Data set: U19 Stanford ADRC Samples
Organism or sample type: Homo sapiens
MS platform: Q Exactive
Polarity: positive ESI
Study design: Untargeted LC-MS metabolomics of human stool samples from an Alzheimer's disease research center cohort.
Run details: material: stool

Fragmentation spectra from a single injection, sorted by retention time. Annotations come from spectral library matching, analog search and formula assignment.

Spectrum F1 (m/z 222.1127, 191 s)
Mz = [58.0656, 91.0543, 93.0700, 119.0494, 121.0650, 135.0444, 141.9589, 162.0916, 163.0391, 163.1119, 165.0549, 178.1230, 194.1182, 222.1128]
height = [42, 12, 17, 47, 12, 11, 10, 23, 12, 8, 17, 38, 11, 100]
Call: Ion formula C12H16NO3+; adduct and structure open.
Annotated peaks: 58.0656 C3H8N+; 91.0543 C7H7+; 93.0700 C7H9+; 119.0494 C8H7O+; 121.0650 C8H9O+; 135.0444 C8H7O2+ (C4H9NO lost); 162.0916 C10H12NO+ (C2H4O2 lost); 163.0391 C9H7O3+ (C3H9N lost); 163.1119 C11H15O+ (CHNO2 lost); 165.0549 C9H9O3+ (C3H7N lost); 178.1230 C11H16NO+ (CO2 lost); 194.1182 C11H16NO2+ (CO lost); 222.1128 C12H16NO3+ precursor

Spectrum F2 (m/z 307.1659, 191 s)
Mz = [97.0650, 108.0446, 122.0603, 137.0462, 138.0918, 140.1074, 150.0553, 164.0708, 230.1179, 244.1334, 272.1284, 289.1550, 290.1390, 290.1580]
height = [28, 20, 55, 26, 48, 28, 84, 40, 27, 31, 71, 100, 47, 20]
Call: Ion formula C16H23N2O4+; adduct and structure open.
Annotated peaks: 97.0650 C6H9O+; 108.0446 C6H6NO+; 122.0603 C7H8NO+; 138.0918 C8H12NO+; 140.1074 C8H14NO+; 150.0553 C8H8NO2+; 164.0708 C9H10NO2+; 230.1179 C14H16NO2+ (C2H7NO2 lost); 244.1334 C15H18NO2+ (CH5NO2 lost); 272.1284 C16H18NO3+ (H2O + NH3 lost); 289.1550 C16H21N2O3+ (H2O lost); 290.1390 C16H20NO4+ (NH3 lost)

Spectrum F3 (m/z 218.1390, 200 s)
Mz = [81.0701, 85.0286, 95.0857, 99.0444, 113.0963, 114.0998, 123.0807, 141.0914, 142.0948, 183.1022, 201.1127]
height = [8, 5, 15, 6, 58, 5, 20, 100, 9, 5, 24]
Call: Ion formula C10H20NO4+; adduct and structure open.
Annotated peaks: 81.0701 C6H9+; 85.0286 C4H5O2+; 95.0857 C7H11+; 99.0444 C5H7O2+; 113.0963 C7H13O+; 123.0807 C8H11O+ (C2H9NO3 lost); 141.0914 C8H13O2+ (C2H7NO2 lost); 183.1022 C10H15O3+ (H2O + NH3 lost); 201.1127 C10H17O4+ (NH3 lost)

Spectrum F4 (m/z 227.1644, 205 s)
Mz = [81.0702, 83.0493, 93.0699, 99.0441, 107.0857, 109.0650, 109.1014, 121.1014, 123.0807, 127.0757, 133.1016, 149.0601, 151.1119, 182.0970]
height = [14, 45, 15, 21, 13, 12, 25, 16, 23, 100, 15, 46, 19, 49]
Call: Ion C13H23O3+, likely [M+H]+ of C13H22O3; structure open.
Annotated peaks: 81.0702 C6H9+; 83.0493 C5H7O+; 93.0699 C7H9+; 99.0441 C5H7O2+; 107.0857 C8H11+; 109.0650 C7H9O+; 109.1014 C8H13+; 121.1014 C9H13+; 123.0807 C8H11O+; 127.0757 C7H11O2+; 133.1016 C10H13+ (C3H10O3 lost); 151.1119 C10H15O+ (C3H8O2 lost)

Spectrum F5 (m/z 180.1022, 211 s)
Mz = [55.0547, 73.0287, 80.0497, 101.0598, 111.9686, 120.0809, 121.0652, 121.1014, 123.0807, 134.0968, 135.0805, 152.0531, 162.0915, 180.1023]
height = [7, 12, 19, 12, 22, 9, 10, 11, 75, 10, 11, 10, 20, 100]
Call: Ion formula C10H14NO2+; adduct and structure open.
Annotated peaks: 55.0547 C4H7+; 73.0287 C3H5O2+; 80.0497 C5H6N+; 101.0598 C5H9O2+ (C5H5N lost); 120.0809 C8H10N+ (C2H4O2 lost); 121.0652 C8H9O+ (C2H5NO lost); 121.1014 C9H13+ (CHNO2 lost); 123.0807 C8H11O+ (C2H3NO lost); 134.0968 C9H12N+ (CH2O2 lost); 135.0805 C9H11O+ (CH3NO lost); 162.0915 C10H12NO+ (H2O lost); 180.1023 C10H14NO2+ precursor

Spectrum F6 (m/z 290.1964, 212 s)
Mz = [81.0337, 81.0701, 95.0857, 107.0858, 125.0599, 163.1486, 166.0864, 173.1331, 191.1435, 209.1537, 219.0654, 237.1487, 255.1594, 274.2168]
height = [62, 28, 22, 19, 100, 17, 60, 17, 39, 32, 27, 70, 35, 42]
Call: Ion C14H28NO5+, likely [M+NH4]+ of C14H24O5; structure open.
Annotated peaks: 81.0337 C5H5O+; 81.0701 C6H9+; 95.0857 C7H11+; 107.0858 C8H11+; 125.0599 C7H9O2+; 163.1486 C12H19+; 173.1331 C13H17+; 191.1435 C13H19O+ (CH9NO4 lost); 209.1537 C13H21O2+ (CH7NO3 lost); 237.1487 C14H21O3+ (2 H2O + NH3 lost); 255.1594 C14H23O4+ (H2O + NH3 lost)

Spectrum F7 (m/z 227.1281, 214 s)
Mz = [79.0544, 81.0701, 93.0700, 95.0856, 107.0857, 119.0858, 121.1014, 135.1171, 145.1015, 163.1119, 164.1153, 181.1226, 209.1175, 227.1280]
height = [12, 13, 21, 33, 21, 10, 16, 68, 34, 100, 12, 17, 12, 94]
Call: Ion formula C12H19O4+; adduct and structure open.
Annotated peaks: 79.0544 C6H7+; 81.0701 C6H9+; 93.0700 C7H9+; 95.0856 C7H11+; 107.0857 C8H11+; 119.0858 C9H11+; 121.1014 C9H13+; 135.1171 C10H15+ (C2H4O4 lost); 145.1015 C11H13+ (CH6O4 lost); 163.1119 C11H15O+ (CH2O2 + H2O lost); 181.1226 C11H17O2+ (CH2O2 lost); 209.1175 C12H17O3+ (H2O lost); 227.1280 C12H19O4+ precursor

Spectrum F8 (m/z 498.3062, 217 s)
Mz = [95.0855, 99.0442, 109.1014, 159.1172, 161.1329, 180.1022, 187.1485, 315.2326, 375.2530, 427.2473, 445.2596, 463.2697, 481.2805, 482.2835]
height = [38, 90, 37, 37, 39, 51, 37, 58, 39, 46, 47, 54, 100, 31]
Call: Ion formula C26H44NO8+; adduct and structure open.
Annotated peaks: 95.0855 C7H11+; 99.0442 C5H7O2+; 109.1014 C8H13+; 159.1172 C12H15+; 161.1329 C12H17+; 180.1022 C10H14NO2+; 187.1485 C14H19+; 315.2326 C21H31O2+; 375.2530 C23H35O4+; 427.2473 C26H35O5+ (H9NO3 lost); 445.2596 C26H37O6+ (2 H2O + NH3 lost); 463.2697 C26H39O7+ (H2O + NH3 lost); 481.2805 C26H41O8+ (NH3 lost)

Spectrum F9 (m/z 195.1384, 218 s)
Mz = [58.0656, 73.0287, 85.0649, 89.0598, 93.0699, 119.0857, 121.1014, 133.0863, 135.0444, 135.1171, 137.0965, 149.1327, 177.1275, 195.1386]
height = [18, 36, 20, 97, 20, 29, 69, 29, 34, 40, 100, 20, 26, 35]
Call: Ion formula C12H19O2+; adduct and structure open.
Annotated peaks: 73.0287 C3H5O2+; 85.0649 C5H9O+; 93.0699 C7H9+; 119.0857 C9H11+ (C3H8O2 lost); 121.1014 C9H13+ (C3H6O2 lost); 135.1171 C10H15+ (C2H4O2 lost); 137.0965 C9H13O+ (C3H6O lost); 149.1327 C11H17+ (CH2O2 lost); 177.1275 C12H17O+ (H2O lost); 195.1386 C12H19O2+ precursor

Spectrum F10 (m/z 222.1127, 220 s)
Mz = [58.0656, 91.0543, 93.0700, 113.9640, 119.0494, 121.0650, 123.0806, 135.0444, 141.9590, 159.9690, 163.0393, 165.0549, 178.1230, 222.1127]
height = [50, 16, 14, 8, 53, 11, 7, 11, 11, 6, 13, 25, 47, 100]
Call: Ion formula C12H16NO3+; adduct and structure open.
Annotated peaks: 58.0656 C3H8N+; 91.0543 C7H7+; 93.0700 C7H9+; 119.0494 C8H7O+; 121.0650 C8H9O+; 123.0806 C8H11O+ (C4H5NO2 lost); 135.0444 C8H7O2+ (C4H9NO lost); 163.0393 C9H7O3+ (C3H9N lost); 165.0549 C9H9O3+ (C3H7N lost); 178.1230 C11H16NO+ (CO2 lost); 222.1127 C12H16NO3+ precursor

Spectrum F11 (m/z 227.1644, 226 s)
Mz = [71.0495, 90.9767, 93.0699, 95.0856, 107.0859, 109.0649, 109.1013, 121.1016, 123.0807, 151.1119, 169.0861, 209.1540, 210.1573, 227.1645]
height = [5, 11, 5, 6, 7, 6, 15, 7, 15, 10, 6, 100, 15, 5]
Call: Ion formula C13H23O3+; adduct and structure open.
Annotated peaks: 71.0495 C4H7O+; 93.0699 C7H9+; 95.0856 C7H11+; 107.0859 C8H11+; 109.0649 C7H9O+; 109.1013 C8H13+; 121.1016 C9H13+; 123.0807 C8H11O+; 151.1119 C10H15O+ (C3H8O2 lost); 169.0861 C9H13O3+ (C4H10 lost); 209.1540 C13H21O2+ (H2O lost); 227.1645 C13H23O3+ precursor

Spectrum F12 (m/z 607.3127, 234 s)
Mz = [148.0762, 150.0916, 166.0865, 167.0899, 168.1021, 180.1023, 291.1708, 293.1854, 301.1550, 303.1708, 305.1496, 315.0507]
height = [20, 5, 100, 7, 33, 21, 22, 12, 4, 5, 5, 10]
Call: Ion formula C33H43N4O7+; adduct and structure open. Likely class: Tetrapyrroles and derivatives.
Annotated peaks: 148.0762 C9H10NO+; 150.0916 C9H12NO+; 166.0865 C9H12NO2+; 168.1021 C9H14NO2+; 180.1023 C10H14NO2+; 291.1708 C16H23N2O3+; 301.1550 C17H21N2O3+; 303.1708 C17H23N2O3+; 305.1496 C16H21N2O4+

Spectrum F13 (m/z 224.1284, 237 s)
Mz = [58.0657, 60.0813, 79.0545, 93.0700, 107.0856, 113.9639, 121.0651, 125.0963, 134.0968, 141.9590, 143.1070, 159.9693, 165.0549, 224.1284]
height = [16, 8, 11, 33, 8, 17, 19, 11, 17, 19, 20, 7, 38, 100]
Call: Ion formula C12H18NO3+; adduct and structure open.
Annotated peaks: 58.0657 C3H8N+; 60.0813 C3H10N+; 79.0545 C6H7+; 93.0700 C7H9+; 107.0856 C8H11+; 121.0651 C8H9O+; 125.0963 C8H13O+ (C4H5NO2 lost); 134.0968 C9H12N+ (C3H6O3 lost); 143.1070 C8H15O2+ (C4H3NO lost); 165.0549 C9H9O3+ (C3H9N lost); 224.1284 C12H18NO3+ precursor

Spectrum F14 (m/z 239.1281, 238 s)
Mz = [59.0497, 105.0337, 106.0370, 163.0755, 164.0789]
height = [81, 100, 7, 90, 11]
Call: Ion C13H19O4+, likely [M+H]+ of C13H18O4; structure open.
Annotated peaks: 59.0497 C3H7O+; 105.0337 C7H5O+; 163.0755 C10H11O2+ (C3H8O2 lost)
Chance of each structure for C13H18O4 [M+H]+: 2-[2-(2-methoxyethoxy)ethoxy]-1-phenylethanone, COCCOCCOCC(=O)c1ccccc1 (0.14); 1-(2-hydroxypropoxy)propan-2-yl benzoate, CC(O)COCC(C)OC(=O)c1ccccc1 (0.09); other (0.77)

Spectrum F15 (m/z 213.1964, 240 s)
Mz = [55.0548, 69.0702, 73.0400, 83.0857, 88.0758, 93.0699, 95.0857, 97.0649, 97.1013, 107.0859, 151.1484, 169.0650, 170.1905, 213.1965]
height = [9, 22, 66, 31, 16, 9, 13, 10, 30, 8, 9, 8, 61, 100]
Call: Ion C12H25N2O+, likely [M+H]+ of C12H24N2O; structure open.
Annotated peaks: 55.0548 C4H7+; 69.0702 C5H9+; 73.0400 C2H5N2O+; 83.0857 C6H11+; 88.0758 C4H10NO+; 93.0699 C7H9+; 95.0857 C7H11+; 97.0649 C6H9O+; 97.1013 C7H13+; 107.0859 C8H11+; 151.1484 C11H19+ (CH6N2O lost); 170.1905 C11H24N+ (HNCO lost); 213.1965 C12H25N2O+ precursor
Chance of each structure for C12H24N2O [M+H]+: C=CCCCCCCCCCNC(N)=O (in silico) (0.20); other (0.80)

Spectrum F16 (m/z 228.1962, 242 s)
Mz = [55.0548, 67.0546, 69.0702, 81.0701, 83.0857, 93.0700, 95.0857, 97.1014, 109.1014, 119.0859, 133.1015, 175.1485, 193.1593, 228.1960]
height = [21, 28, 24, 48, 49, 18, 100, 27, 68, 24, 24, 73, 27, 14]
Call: Ion formula C13H26NO2+; adduct and structure open. Likely class: Fatty Acyls.
Annotated peaks: 55.0548 C4H7+; 67.0546 C5H7+; 69.0702 C5H9+; 81.0701 C6H9+; 83.0857 C6H11+; 93.0700 C7H9+; 95.0857 C7H11+; 97.1014 C7H13+; 109.1014 C8H13+; 119.0859 C9H11+; 133.1015 C10H13+ (C3H13NO2 lost); 175.1485 C13H19+ (2 H2O + NH3 lost); 193.1593 C13H21O+ (H2O + NH3 lost); 228.1960 C13H26NO2+ precursor

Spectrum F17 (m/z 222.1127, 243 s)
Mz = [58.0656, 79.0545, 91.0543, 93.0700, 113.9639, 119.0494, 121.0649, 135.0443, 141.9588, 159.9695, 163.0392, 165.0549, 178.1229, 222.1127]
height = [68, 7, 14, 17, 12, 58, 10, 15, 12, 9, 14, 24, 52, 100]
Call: Ion formula C12H16NO3+; adduct and structure open.
Annotated peaks: 58.0656 C3H8N+; 79.0545 C6H7+; 91.0543 C7H7+; 93.0700 C7H9+; 119.0494 C8H7O+; 121.0649 C8H9O+; 135.0443 C8H7O2+ (C4H9NO lost); 163.0392 C9H7O3+ (C3H9N lost); 165.0549 C9H9O3+ (C3H7N lost); 178.1229 C11H16NO+ (CO2 lost); 222.1127 C12H16NO3+ precursor

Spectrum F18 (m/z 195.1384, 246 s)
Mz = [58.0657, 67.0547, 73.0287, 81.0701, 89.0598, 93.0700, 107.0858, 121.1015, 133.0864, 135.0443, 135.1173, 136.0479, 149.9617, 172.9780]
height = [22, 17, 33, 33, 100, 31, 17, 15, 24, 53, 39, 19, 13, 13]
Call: Ion formula C12H19O2+; adduct and structure open.
Annotated peaks: 67.0547 C5H7+; 73.0287 C3H5O2+; 81.0701 C6H9+; 93.0700 C7H9+; 107.0858 C8H11+ (C4H8O2 lost); 121.1015 C9H13+ (C3H6O2 lost); 135.1173 C10H15+ (C2H4O2 lost)

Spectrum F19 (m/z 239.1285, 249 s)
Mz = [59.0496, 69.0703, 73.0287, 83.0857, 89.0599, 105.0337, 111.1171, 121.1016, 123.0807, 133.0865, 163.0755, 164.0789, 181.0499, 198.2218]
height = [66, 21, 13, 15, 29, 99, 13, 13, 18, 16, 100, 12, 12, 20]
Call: Ion C13H19O4+, likely [M+H]+ of C13H18O4; structure open.
Annotated peaks: 59.0496 C3H7O+; 69.0703 C5H9+; 73.0287 C3H5O2+; 83.0857 C6H11+; 89.0599 C4H9O2+; 105.0337 C7H5O+; 111.1171 C8H15+; 121.1016 C9H13+; 123.0807 C8H11O+; 133.0865 C6H13O3+; 163.0755 C10H11O2+ (C3H8O2 lost); 181.0499 C9H9O4+ (C4H10 lost)

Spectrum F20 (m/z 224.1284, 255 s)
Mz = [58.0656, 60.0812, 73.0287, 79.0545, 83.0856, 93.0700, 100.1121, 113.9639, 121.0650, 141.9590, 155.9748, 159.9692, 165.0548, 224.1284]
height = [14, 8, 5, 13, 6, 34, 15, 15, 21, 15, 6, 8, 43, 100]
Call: Ion formula C12H18NO3+; adduct and structure open.
Annotated peaks: 58.0656 C3H8N+; 60.0812 C3H10N+; 73.0287 C3H5O2+; 79.0545 C6H7+; 83.0856 C6H11+; 93.0700 C7H9+; 100.1121 C6H14N+; 121.0650 C8H9O+; 165.0548 C9H9O3+ (C3H9N lost); 224.1284 C12H18NO3+ precursor

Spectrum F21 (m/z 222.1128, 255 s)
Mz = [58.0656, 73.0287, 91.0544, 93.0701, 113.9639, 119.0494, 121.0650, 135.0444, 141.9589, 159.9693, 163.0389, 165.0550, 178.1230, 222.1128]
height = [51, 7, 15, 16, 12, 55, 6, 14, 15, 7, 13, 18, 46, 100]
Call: Ion formula C12H16NO3+; adduct and structure open.
Annotated peaks: 58.0656 C3H8N+; 73.0287 C3H5O2+; 91.0544 C7H7+; 93.0701 C7H9+; 119.0494 C8H7O+; 121.0650 C8H9O+; 135.0444 C8H7O2+ (C4H9NO lost); 163.0389 C9H7O3+ (C3H9N lost); 165.0550 C9H9O3+ (C3H7N lost); 178.1230 C11H16NO+ (CO2 lost); 222.1128 C12H16NO3+ precursor

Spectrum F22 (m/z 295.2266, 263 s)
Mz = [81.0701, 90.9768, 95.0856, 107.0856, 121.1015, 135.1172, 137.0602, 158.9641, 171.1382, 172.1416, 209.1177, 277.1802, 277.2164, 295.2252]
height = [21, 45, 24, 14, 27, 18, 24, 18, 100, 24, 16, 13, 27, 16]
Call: Ion formula C18H31O3+; adduct and structure open.
Annotated peaks: 81.0701 C6H9+; 95.0856 C7H11+; 107.0856 C8H11+; 121.1015 C9H13+; 135.1172 C10H15+; 137.0602 C8H9O2+; 171.1382 C10H19O2+; 209.1177 C12H17O3+ (C6H14 lost); 277.2164 C18H29O2+ (H2O lost); 295.2252 C18H31O3+ precursor

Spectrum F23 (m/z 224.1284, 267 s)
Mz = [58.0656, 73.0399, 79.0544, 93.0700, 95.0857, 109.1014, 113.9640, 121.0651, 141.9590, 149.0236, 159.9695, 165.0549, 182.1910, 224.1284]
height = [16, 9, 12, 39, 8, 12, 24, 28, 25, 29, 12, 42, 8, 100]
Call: Ion formula C12H18NO3+; adduct and structure open.
Annotated peaks: 58.0656 C3H8N+; 79.0544 C6H7+; 93.0700 C7H9+; 95.0857 C7H11+; 109.1014 C8H13+; 121.0651 C8H9O+; 165.0549 C9H9O3+ (C3H9N lost); 224.1284 C12H18NO3+ precursor

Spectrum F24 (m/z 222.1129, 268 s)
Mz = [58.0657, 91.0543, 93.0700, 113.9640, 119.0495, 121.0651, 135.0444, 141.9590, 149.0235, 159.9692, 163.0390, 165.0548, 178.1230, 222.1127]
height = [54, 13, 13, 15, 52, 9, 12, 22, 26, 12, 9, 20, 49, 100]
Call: Ion formula C12H16NO3+; adduct and structure open.
Annotated peaks: 58.0657 C3H8N+; 91.0543 C7H7+; 93.0700 C7H9+; 119.0495 C8H7O+; 121.0651 C8H9O+; 135.0444 C8H7O2+ (C4H9NO lost); 149.0235 C8H5O3+ (C4H11N lost); 163.0390 C9H7O3+ (C3H9N lost); 165.0548 C9H9O3+ (C3H7N lost); 178.1230 C11H16NO+ (CO2 lost); 222.1127 C12H16NO3+ precursor
Chance of each structure for C12H16NO3 [M]+: C[N+](C)(C)CC(=O)c1ccc(C(=O)O)cc1 (in silico) (0.10); [2-(1,3-benzodioxol-5-yl)-2-oxoethyl]-trimethylazanium, C[N+](C)(C)CC(=O)c1ccc2c(c1)OCO2 (0.03); other (0.87)

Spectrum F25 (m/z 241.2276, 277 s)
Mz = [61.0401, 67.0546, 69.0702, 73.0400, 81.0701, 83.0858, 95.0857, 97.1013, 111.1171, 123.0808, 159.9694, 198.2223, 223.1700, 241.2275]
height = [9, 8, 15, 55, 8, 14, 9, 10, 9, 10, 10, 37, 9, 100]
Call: Ion C14H29N2O+, likely [M+H]+ of C14H28N2O; structure open.
Annotated peaks: 67.0546 C5H7+; 69.0702 C5H9+; 73.0400 C2H5N2O+; 81.0701 C6H9+; 83.0858 C6H11+; 95.0857 C7H11+; 97.1013 C7H13+; 111.1171 C8H15+; 123.0808 C8H11O+; 198.2223 C13H28N+ (HNCO lost); 241.2275 C14H29N2O+ precursor
Chance of each structure for C14H28N2O [M+H]+: 5,5-dipentyl-1,3-diazinan-2-one, CCCCCC1(CCCCC)CNC(=O)NC1 (0.08); 4-undecylimidazolidin-2-one, CCCCCCCCCCCC1CNC(=O)N1 (0.08); other (0.84)

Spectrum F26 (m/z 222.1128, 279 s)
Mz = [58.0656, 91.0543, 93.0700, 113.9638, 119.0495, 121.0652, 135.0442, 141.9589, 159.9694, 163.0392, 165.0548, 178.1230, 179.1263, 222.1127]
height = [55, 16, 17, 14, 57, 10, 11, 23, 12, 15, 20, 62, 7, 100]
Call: Ion formula C12H16NO3+; adduct and structure open.
Annotated peaks: 58.0656 C3H8N+; 91.0543 C7H7+; 93.0700 C7H9+; 119.0495 C8H7O+; 121.0652 C8H9O+; 135.0442 C8H7O2+ (C4H9NO lost); 163.0392 C9H7O3+ (C3H9N lost); 165.0548 C9H9O3+ (C3H7N lost); 178.1230 C11H16NO+ (CO2 lost); 222.1127 C12H16NO3+ precursor

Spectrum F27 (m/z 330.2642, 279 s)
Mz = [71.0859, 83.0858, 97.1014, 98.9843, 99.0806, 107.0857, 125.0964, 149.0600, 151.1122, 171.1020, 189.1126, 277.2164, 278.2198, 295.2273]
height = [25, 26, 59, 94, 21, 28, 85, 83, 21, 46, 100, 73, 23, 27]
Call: Ion C18H36NO4+, likely [M+NH4]+ of C18H32O4; structure open. Likely class: Fatty Acyls.
Annotated peaks: 71.0859 C5H11+; 83.0858 C6H11+; 97.1014 C7H13+; 99.0806 C6H11O+; 107.0857 C8H11+; 125.0964 C8H13O+; 149.0600 C9H9O2+; 151.1122 C10H15O+; 171.1020 C9H15O3+; 189.1126 C9H17O4+; 277.2164 C18H29O2+ (2 H2O + NH3 lost); 295.2273 C18H31O3+ (H2O + NH3 lost)

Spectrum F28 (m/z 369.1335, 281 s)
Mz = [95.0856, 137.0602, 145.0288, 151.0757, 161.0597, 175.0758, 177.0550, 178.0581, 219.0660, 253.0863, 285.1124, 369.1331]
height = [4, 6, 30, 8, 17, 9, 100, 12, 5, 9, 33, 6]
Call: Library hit: curcumin; C21H20O6; [M+H]+; COc1cc(C=CC(=O)CC(=O)C=Cc2ccc(O)c(OC)c2)ccc1O. The spectrum does not separate it from COc1cc(C=CC(=O)C=C(O)C=Cc2ccc(O)c(OC)c2)ccc1O. Class: Diarylheptanoids.
Annotated peaks: 95.0856 C7H11+; 137.0602 C8H9O2+; 145.0288 C9H5O2+; 151.0757 C9H11O2+; 161.0597 C10H9O2+; 175.0758 C11H11O2+; 177.0550 C10H9O3+; 219.0660 C12H11O4+; 253.0863 C16H13O3+; 285.1124 C17H17O4+ (C4H4O2 lost); 369.1331 C21H21O6+ precursor

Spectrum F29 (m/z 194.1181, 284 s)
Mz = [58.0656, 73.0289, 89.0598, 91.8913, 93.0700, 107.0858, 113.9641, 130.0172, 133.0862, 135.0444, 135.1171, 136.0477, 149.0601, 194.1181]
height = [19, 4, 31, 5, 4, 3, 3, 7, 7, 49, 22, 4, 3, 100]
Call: Ion formula C11H16NO2+; adduct and structure open.
Annotated peaks: 58.0656 C3H8N+; 73.0289 C3H5O2+; 93.0700 C7H9+; 107.0858 C8H11+ (C3H5NO2 lost); 135.0444 C8H7O2+ (C3H9N lost); 135.1171 C10H15+ (CHNO2 lost); 149.0601 C9H9O2+ (C2H7N lost); 194.1181 C11H16NO2+ precursor
Chance of each structure: (3-carboxyphenyl)methyl-trimethylazanium, C[N+](C)(C)Cc1cccc(C(=O)O)c1 as [M]+ (0.22); (4-carboxyphenyl)methyl-trimethylazanium, C[N+](C)(C)Cc1ccc(C(=O)O)cc1 as [M]+ (0.17); 1,3-Benzodioxolylbutanamine, CCC(N)Cc1ccc2c(c1)OCO2 as [M+H]+ (0.11); C[N+](C)(C)CC(=O)c1ccc(O)cc1 as [M]+ (in silico) (0.03); other (0.47)

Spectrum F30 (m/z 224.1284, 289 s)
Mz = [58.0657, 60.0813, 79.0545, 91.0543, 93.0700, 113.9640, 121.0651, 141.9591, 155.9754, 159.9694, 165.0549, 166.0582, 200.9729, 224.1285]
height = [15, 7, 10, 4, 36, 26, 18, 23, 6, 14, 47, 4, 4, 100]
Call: Ion formula C12H18NO3+; adduct and structure open.
Annotated peaks: 58.0657 C3H8N+; 60.0813 C3H10N+; 79.0545 C6H7+; 91.0543 C7H7+; 93.0700 C7H9+; 121.0651 C8H9O+; 165.0549 C9H9O3+ (C3H9N lost); 224.1285 C12H18NO3+ precursor

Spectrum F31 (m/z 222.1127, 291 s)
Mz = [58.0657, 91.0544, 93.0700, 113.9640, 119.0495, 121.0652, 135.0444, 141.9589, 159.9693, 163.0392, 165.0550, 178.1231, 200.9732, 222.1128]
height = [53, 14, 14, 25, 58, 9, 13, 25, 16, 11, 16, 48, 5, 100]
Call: Ion formula C12H16NO3+; adduct and structure open.
Annotated peaks: 58.0657 C3H8N+; 91.0544 C7H7+; 93.0700 C7H9+; 119.0495 C8H7O+; 121.0652 C8H9O+; 135.0444 C8H7O2+ (C4H9NO lost); 163.0392 C9H7O3+ (C3H9N lost); 165.0550 C9H9O3+ (C3H7N lost); 178.1231 C11H16NO+ (CO2 lost); 222.1128 C12H16NO3+ precursor

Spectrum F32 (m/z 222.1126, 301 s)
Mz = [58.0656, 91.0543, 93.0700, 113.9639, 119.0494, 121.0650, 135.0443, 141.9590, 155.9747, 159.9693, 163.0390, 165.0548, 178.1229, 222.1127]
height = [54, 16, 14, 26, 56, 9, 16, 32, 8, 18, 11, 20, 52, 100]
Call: Ion formula C12H16NO3+; adduct and structure open.
Annotated peaks: 58.0656 C3H8N+; 91.0543 C7H7+; 93.0700 C7H9+; 119.0494 C8H7O+; 121.0650 C8H9O+; 135.0443 C8H7O2+ (C4H9NO lost); 163.0390 C9H7O3+ (C3H9N lost); 165.0548 C9H9O3+ (C3H7N lost); 178.1229 C11H16NO+ (CO2 lost); 222.1127 C12H16NO3+ precursor

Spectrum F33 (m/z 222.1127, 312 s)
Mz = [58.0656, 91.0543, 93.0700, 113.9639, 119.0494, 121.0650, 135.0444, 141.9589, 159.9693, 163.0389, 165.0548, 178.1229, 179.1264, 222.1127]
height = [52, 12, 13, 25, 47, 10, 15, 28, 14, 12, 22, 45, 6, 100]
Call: Ion formula C12H16NO3+; adduct and structure open.
Annotated peaks: 58.0656 C3H8N+; 91.0543 C7H7+; 93.0700 C7H9+; 119.0494 C8H7O+; 121.0650 C8H9O+; 135.0444 C8H7O2+ (C4H9NO lost); 163.0389 C9H7O3+ (C3H9N lost); 165.0548 C9H9O3+ (C3H7N lost); 178.1229 C11H16NO+ (CO2 lost); 222.1127 C12H16NO3+ precursor
